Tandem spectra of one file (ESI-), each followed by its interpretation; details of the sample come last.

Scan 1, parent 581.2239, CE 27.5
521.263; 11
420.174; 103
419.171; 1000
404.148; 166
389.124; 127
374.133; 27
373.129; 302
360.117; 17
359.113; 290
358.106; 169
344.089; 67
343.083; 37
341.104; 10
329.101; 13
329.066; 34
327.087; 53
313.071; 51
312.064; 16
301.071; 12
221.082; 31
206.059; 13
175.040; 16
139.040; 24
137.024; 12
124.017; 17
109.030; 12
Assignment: C28H37O13-; most likely C28H38O13 as [M-H]-. No structure assigned. Estimated probability 0.99.
Structure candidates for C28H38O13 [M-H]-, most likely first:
- 0.10 COc1cc(C2c3cc(OC)c(OC4OC(CO)C(O)C(O)C4O)c(OC)c3CC(CO)C2CO)cc(OC)c1O
- 0.04 COc1cc(C2c3c(cc(OC)c(OC4OC(CO)C(O)C(O)C4O)c3OC)CC(CO)C2CO)cc(OC)c1O
- 0.86 none of these

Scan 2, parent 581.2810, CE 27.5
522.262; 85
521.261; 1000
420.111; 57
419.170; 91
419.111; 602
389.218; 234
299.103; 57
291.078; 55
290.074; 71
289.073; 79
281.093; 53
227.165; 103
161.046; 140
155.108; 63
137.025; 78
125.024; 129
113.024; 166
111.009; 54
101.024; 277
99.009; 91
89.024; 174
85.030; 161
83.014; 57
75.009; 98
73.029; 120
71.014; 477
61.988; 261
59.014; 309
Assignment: The ion is C26H45O14-. Estimated probability 0.99.

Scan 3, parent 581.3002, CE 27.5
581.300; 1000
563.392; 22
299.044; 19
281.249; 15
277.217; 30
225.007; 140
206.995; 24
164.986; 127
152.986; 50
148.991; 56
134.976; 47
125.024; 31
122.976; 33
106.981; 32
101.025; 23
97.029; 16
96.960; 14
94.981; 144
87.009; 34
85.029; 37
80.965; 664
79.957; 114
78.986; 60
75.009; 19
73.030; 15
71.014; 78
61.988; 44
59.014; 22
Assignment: C27H49O11S-; most likely C27H50O11S as [M-H]-. No structure assigned. Estimated probability 0.99.

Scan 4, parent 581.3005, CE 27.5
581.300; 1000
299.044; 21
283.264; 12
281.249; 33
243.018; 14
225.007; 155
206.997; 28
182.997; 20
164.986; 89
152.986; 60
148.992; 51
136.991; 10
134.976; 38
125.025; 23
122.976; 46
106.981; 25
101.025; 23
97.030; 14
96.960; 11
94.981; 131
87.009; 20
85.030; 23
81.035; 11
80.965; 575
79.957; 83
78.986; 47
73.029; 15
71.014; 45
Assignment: C27H49O11S-; most likely C27H50O11S as [M-H]-. No structure assigned. Estimated probability 0.99.

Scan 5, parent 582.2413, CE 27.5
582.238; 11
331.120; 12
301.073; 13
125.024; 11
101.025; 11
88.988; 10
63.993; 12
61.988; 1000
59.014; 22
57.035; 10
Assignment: Level 4: C24H40NO15-.

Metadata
Species named by the depositors: Laurus nobilis
Mass spectrometer: Q Exactive
Title: Reference metabolome of Laurus nobilis, several tissues, redundant spectra removed
